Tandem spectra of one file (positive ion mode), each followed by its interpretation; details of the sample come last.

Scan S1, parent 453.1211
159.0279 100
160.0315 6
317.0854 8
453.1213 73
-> Likely formula C16H22N4O10 ([M+Na]+, ion C16H22N4NaO10+). Elutes at 3.1 min. Energy setting: 15.
Assigned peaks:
- 453.1213 C16H22N4NaO10+ precursor
- 159.0279 C5H4N4NaO+

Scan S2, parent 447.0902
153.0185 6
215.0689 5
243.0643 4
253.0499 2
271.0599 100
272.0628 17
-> Likely formula C21H18O11 ([M+H]+, ion C21H19O11+). Likely class: Isoflavonoids. Elutes at 7.9 min. Energy setting: 15.
Assigned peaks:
- 271.0599 C15H11O5+
- 153.0185 C7H5O4+
Candidates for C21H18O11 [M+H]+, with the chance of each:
- 16% O=C(O)C1OC(Oc2cc(O)c3c(=O)c(-c4ccc(O)cc4)coc3c2)C(O)C(O)C1O
- 84% not listed

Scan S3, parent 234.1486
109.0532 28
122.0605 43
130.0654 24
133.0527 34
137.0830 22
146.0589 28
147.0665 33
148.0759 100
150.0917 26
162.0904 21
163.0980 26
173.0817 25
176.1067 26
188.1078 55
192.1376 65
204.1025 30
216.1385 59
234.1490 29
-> The ion is C14H20NO2+. Elutes at 8.9 min. Energy setting: 15.
Assigned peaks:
- 234.1490 C14H20NO2+ precursor
- 216.1385 C14H18NO+ (H2O lost)
- 204.1025 C12H14NO2+ (C2H6 lost)
- 188.1078 C12H14NO+ (C2H6O lost)
- 176.1067 C11H14NO+ (C3H6O lost)
- 150.0917 C9H12NO+ (C5H8O lost)
- 148.0759 C9H10NO+ (C5H10O lost)
- 137.0830 C8H11NO+•
- 133.0527 C8H7NO+•
- 130.0654 C9H8N+
- 122.0605 C7H8NO+
- 109.0532 C6H7NO+•

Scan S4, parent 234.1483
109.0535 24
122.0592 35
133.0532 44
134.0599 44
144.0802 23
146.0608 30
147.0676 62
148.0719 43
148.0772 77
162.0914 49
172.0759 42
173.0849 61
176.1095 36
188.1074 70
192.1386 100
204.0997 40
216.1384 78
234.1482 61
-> The ion is C14H20NO2+. Elutes at 9.4 min. Energy setting: 15.
Assigned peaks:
- 234.1482 C14H20NO2+ precursor
- 216.1384 C14H18NO+ (H2O lost)
- 192.1386 C12H18NO+ (C2H2O lost)
- 188.1074 C12H14NO+ (C2H6O lost)
- 173.0849 C11H11NO+•
- 172.0759 C11H10NO+ (C3H10O lost)
- 162.0914 C10H12NO+ (C4H8O lost)
- 147.0676 C9H9NO+•
- 146.0608 C9H8NO+ (C5H12O lost)
- 144.0802 C10H10N+ (C4H10O2 lost)
- 134.0599 C8H8NO+
- 133.0532 C8H7NO+•
- 109.0535 C6H7NO+•

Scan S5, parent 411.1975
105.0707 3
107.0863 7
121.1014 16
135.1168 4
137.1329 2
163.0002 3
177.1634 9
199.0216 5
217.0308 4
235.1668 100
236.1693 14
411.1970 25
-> Likely formula C19H32O8 ([M+Na]+, ion C19H32NaO8+). Elutes at 9.5 min. Energy setting: 15.
Assigned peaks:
- 411.1970 C19H32NaO8+ precursor
- 235.1668 C13H24NaO2+
- 199.0216 C6H8NaO6+
- 177.1634 C13H21+
- 121.1014 C9H13+
- 107.0863 C8H11+

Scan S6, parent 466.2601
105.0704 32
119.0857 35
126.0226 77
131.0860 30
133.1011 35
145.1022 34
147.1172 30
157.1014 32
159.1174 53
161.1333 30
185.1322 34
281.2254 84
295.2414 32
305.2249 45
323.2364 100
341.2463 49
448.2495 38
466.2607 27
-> The ion is C25H40NO5S+. Likely class: Steroids and steroid derivatives. Elutes at 10.0 min. Energy setting: 15.
Assigned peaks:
- 466.2607 C25H40NO5S+ precursor
- 323.2364 C23H31O+
- 295.2414 C22H31+
- 185.1322 C14H17+
- 161.1333 C12H17+
- 159.1174 C12H15+
- 157.1014 C12H13+
- 147.1172 C11H15+
- 145.1022 C11H13+
- 133.1011 C10H13+
- 131.0860 C10H11+
- 126.0226 C2H8NO3S+
- 119.0857 C9H11+
- 105.0704 C8H9+

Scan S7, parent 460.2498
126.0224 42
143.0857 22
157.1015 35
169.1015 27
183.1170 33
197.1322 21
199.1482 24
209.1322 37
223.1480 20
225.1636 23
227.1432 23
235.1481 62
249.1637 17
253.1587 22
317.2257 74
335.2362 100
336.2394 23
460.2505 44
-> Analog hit: a known compound | CC(CCC(=O)NCCS(=O)(=O)O)C1CCC2C3C(O)CC4CC(=O)CCC4(C)C3CC(O)C12C | [M+H-2H2O]+ | delta -18.0106 | -H2O. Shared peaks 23, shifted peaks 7. That gives C26H38NO4S+. The link is tentative. Elutes at 10.5 min. Energy setting: 15.
Assigned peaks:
- 460.2505 C26H38NO4S+ precursor
- 335.2362 C24H31O+
- 317.2257 C24H29+
- 253.1587 C18H21O+
- 249.1637 C19H21+
- 235.1481 C18H19+
- 227.1432 C16H19O+
- 225.1636 C17H21+
- 223.1480 C17H19+
- 209.1322 C16H17+
- 199.1482 C15H19+
- 197.1322 C15H17+
- 183.1170 C14H15+
- 169.1015 C13H13+
- 157.1015 C12H13+
- 143.0857 C11H11+
- 126.0224 C2H8NO3S+

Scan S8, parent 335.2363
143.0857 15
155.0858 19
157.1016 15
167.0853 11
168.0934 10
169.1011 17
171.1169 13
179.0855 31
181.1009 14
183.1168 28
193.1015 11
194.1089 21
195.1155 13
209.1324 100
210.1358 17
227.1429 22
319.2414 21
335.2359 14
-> The ion is C24H31O+. Elutes at 10.5 min. Energy setting: 15.
Assigned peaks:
- 335.2359 C24H31O+ precursor
- 227.1429 C16H19O+
- 209.1324 C16H17+
- 194.1089 C15H14+•
- 193.1015 C15H13+
- 183.1168 C14H15+
- 181.1009 C14H13+
- 179.0855 C14H11+
- 171.1169 C13H15+
- 169.1011 C13H13+
- 168.0934 C13H12+•
- 167.0853 C13H11+
- 157.1016 C12H13+
- 155.0858 C12H11+
- 143.0857 C11H11+

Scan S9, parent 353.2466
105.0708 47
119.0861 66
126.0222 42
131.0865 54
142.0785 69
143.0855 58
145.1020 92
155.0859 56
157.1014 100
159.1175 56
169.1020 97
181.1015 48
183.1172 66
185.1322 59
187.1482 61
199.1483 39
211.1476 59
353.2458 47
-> The ion is C24H33O2+. Elutes at 10.5 min. Energy setting: 15.
Assigned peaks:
- 353.2458 C24H33O2+ precursor
- 211.1476 C16H19+
- 199.1483 C15H19+
- 187.1482 C14H19+
- 185.1322 C14H17+
- 183.1172 C14H15+
- 181.1015 C14H13+
- 169.1020 C13H13+
- 159.1175 C12H15+
- 157.1014 C12H13+
- 155.0859 C12H11+
- 145.1020 C11H13+
- 143.0855 C11H11+
- 142.0785 C11H10+•
- 131.0865 C10H11+
- 119.0861 C9H11+
- 105.0708 C8H9+

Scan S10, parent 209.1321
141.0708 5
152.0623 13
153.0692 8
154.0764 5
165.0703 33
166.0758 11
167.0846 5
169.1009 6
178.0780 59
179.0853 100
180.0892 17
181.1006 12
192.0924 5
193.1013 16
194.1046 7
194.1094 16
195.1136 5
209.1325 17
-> Best ion formula, uncertain: C16H17+. Another ion of the same compound would help confirm this. Elutes at 10.6 min. Energy setting: 15.
Assigned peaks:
- 209.1325 C16H17+ precursor
- 194.1094 C15H14+•
- 193.1013 C15H13+ (CH4 lost)
- 179.0853 C14H11+ (C2H6 lost)
- 169.1009 C13H13+ (C3H4 lost)
- 165.0703 C13H9+ (C3H8 lost)
- 152.0623 C12H8+•
- 141.0708 C11H9+ (C5H8 lost)

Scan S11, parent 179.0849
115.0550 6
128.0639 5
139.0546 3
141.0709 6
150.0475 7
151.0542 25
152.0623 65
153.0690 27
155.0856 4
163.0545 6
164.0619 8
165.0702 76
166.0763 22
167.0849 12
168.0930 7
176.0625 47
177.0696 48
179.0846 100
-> Best ion formula, uncertain: C14H11+. Possibly an in-source product of S10. Elutes at 10.7 min. Energy setting: 15.
Assigned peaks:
- 179.0846 C14H11+ precursor
- 165.0702 C13H9+ (CH2 lost)
- 164.0619 C13H8+•
- 163.0545 C13H7+ (CH4 lost)
- 152.0623 C12H8+•
- 151.0542 C12H7+ (C2H4 lost)
- 141.0709 C11H9+ (C3H2 lost)
- 139.0546 C11H7+ (C3H4 lost)
- 115.0550 C9H7+ (C5H4 lost)

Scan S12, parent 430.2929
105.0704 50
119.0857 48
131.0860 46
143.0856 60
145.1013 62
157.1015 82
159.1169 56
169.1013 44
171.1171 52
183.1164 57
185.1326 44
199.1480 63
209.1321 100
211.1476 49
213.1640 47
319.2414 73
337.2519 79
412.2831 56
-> The ion is C26H40NO4+. Likely class: Steroids and steroid derivatives. Elutes at 11.1 min. Energy setting: 15.
Assigned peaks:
- 337.2519 C24H33O+ (C2H7NO3 lost)
- 319.2414 C24H31+
- 213.1640 C16H21+
- 209.1321 C16H17+
- 199.1480 C15H19+
- 185.1326 C14H17+
- 183.1164 C14H15+
- 171.1171 C13H15+
- 169.1013 C13H13+
- 159.1169 C12H15+
- 157.1015 C12H13+
- 145.1013 C11H13+
- 143.0856 C11H11+
- 131.0860 C10H11+
- 119.0857 C9H11+
- 105.0704 C8H9+

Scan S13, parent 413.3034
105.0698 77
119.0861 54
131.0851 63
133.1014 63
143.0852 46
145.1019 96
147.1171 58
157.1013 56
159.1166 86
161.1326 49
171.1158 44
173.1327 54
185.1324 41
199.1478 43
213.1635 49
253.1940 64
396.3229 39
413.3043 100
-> The ion is C27H41O3+. Likely class: Steroids and steroid derivatives. Elutes at 11.6 min. Energy setting: 15.
Assigned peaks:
- 413.3043 C27H41O3+ precursor
- 213.1635 C16H21+
- 199.1478 C15H19+
- 185.1324 C14H17+
- 173.1327 C13H17+
- 161.1326 C12H17+
- 159.1166 C12H15+
- 157.1013 C12H13+
- 147.1171 C11H15+
- 145.1019 C11H13+
- 143.0852 C11H11+
- 133.1014 C10H13+
- 131.0851 C10H11+
- 119.0861 C9H11+
- 105.0698 C8H9+

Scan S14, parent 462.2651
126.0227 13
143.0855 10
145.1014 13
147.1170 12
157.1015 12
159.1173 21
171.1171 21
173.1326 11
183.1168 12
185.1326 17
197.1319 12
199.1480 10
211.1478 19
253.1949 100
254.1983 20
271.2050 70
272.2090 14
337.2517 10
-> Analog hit: (((3a,7a,12a)-3,7,12-trihydroxy-24-oxocholan-22-en-24-yl)amino)ethanesulfonic acid | CC(C=CC(=O)NCCS(=O)(=O)O)C1CCC2C3C(O)CC4CC(O)CCC4(C)C3CC(O)C12C | [M+H-2H2O]+ | delta -15.9949 | -O. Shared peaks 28, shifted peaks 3. That gives C26H40NO4S+. Treat the relationship as a lead only. Elutes at 11.7 min. Energy setting: 15.
Assigned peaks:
- 271.2050 C19H27O+
- 253.1949 C19H25+
- 211.1478 C16H19+
- 199.1480 C15H19+
- 185.1326 C14H17+
- 183.1168 C14H15+
- 173.1326 C13H17+
- 171.1171 C13H15+
- 159.1173 C12H15+
- 157.1015 C12H13+
- 147.1170 C11H15+
- 145.1014 C11H13+
- 143.0855 C11H11+
- 126.0227 C2H8NO3S+

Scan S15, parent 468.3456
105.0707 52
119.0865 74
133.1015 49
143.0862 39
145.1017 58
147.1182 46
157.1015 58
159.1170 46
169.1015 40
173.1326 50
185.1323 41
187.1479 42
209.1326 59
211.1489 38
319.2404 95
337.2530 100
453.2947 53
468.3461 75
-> The ion is C30H46NO3+. Elutes at 11.7 min. Energy setting: 15.
Assigned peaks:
- 468.3461 C30H46NO3+ precursor
- 337.2530 C24H33O+
- 211.1489 C16H19+
- 209.1326 C16H17+
- 187.1479 C14H19+
- 185.1323 C14H17+
- 173.1326 C13H17+
- 169.1015 C13H13+
- 159.1170 C12H15+
- 157.1015 C12H13+
- 145.1017 C11H13+
- 143.0862 C11H11+
- 133.1015 C10H13+
- 119.0865 C9H11+
- 105.0707 C8H9+

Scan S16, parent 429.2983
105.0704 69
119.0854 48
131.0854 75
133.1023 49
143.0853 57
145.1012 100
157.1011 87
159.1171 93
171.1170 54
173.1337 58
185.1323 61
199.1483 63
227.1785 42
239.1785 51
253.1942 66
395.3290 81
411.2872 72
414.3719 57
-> The ion is C27H41O4+. Elutes at 11.8 min. Energy setting: 15.
Assigned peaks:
- 199.1483 C15H19+
- 185.1323 C14H17+
- 173.1337 C13H17+
- 171.1170 C13H15+
- 159.1171 C12H15+
- 157.1011 C12H13+
- 145.1012 C11H13+
- 143.0853 C11H11+
- 133.1023 C10H13+
- 131.0854 C10H11+
- 119.0854 C9H11+
- 105.0704 C8H9+

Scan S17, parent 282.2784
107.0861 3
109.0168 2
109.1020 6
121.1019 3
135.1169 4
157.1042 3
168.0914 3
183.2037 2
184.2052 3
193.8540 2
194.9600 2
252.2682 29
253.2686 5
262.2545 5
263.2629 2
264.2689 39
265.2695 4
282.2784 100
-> The ion is C18H36NO+. Elutes at 12.1 min. Energy setting: 15.
Assigned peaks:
- 282.2784 C18H36NO+ precursor
- 264.2689 C18H34N+ (H2O lost)
- 252.2682 C17H34N+ (CH2O lost)
- 135.1169 C10H15+
- 121.1019 C9H13+
- 109.1020 C8H13+
- 107.0861 C8H11+

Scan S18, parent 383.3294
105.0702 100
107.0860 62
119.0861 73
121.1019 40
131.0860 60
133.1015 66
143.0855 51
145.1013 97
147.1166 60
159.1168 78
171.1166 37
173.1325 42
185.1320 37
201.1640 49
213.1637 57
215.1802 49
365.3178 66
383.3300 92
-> The ion is C27H43O+. Likely class: Steroids and steroid derivatives. Elutes at 12.3 min. Energy setting: 15.
Assigned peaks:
- 383.3300 C27H43O+ precursor
- 215.1802 C16H23+
- 213.1637 C16H21+
- 201.1640 C15H21+
- 185.1320 C14H17+
- 173.1325 C13H17+
- 171.1166 C13H15+
- 159.1168 C12H15+
- 147.1166 C11H15+
- 145.1013 C11H13+
- 143.0855 C11H11+
- 133.1015 C10H13+
- 131.0860 C10H11+
- 121.1019 C9H13+
- 119.0861 C9H11+
- 107.0860 C8H11+
- 105.0702 C8H9+

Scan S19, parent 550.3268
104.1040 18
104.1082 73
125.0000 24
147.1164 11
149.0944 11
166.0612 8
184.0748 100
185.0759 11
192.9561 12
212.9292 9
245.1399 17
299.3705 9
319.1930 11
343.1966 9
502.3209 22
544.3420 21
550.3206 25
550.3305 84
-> The ion is C30H49NO6P+. Another ion of the same compound would help confirm this. Elutes at 12.6 min. Energy setting: 15.
Assigned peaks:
- 550.3305 C30H49NO6P+ precursor
- 184.0748 C5H15NO4P+
- 147.1164 C11H15+
- 125.0000 C2H6O4P+
- 104.1082 C5H14NO+

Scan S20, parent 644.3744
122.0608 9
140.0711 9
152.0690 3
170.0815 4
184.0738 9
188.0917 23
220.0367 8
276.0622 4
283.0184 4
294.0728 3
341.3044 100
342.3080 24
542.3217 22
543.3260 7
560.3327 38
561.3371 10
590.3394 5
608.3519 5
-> Likely formula C29H58NO12P ([M+H]+, ion C29H59NO12P+). Likely class: Glycerophospholipids. Elutes at 13.3 min. Energy setting: 15.
Assigned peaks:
- 341.3044 C21H41O3+
- 220.0367 C7H11NO5P+
- 188.0917 C8H14NO4+
- 184.0738 C5H15NO4P+
- 140.0711 C7H10NO2+
- 122.0608 C7H8NO+
Candidates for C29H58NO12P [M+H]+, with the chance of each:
- 32% CCCCCCCCCCCCCCCCCC(=O)OCC(O)COP(=O)(O)OCCNCC1(O)OCC(O)C(O)C1O
- 17% CCCCCCCCCCCCCCCCCC(=O)OC(CO)COP(=O)(O)OCCNCC1(O)OCC(O)C(O)C1O
- 51% not listed

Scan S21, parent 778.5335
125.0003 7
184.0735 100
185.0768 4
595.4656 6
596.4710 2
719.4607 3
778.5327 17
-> Likely formula C44H76NO8P ([M+H]+, ion C44H77NO8P+). Likely class: Glycerophospholipids. Elutes at 13.8 min. Energy setting: 15.
Assigned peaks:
- 778.5327 C44H77NO8P+ precursor
- 184.0735 C5H15NO4P+
- 125.0003 C2H6O4P+

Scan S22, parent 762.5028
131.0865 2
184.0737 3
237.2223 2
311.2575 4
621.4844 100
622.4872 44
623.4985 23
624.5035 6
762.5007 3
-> Fragments are those of a phosphatidylethanolamine. Mass fits PE 38:7, C43H72NO8P, as [M+H]+. Elutes at 14.0 min. Energy setting: 15.

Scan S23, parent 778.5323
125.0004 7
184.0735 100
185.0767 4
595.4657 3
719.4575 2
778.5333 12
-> Lipid: PC 36:6 (C44H76NO8P, [M+H]+). Only the total of carbons and double bonds is known. Elutes at 14.4 min. Energy setting: 15.
Assigned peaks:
- 778.5333 C44H77NO8P+ precursor
- 184.0735 C5H15NO4P+
- 125.0004 C2H6O4P+

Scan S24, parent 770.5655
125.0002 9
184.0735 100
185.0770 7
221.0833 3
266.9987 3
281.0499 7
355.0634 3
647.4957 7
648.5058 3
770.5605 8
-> The ion is C43H81NO8P+. Likely class: Glycerophospholipids. Elutes at 14.9 min. Energy setting: 15.
Assigned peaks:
- 184.0735 C5H15NO4P+
- 125.0002 C2H6O4P+

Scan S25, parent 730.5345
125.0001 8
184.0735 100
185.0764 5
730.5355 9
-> The ion is C40H77NO8P+. Likely class: Glycerophospholipids. Elutes at 15.7 min. Energy setting: 15.
Assigned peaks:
- 730.5355 C40H77NO8P+ precursor
- 184.0735 C5H15NO4P+
- 125.0001 C2H6O4P+

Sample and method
MS platform: Waters SYNAPT G2-S
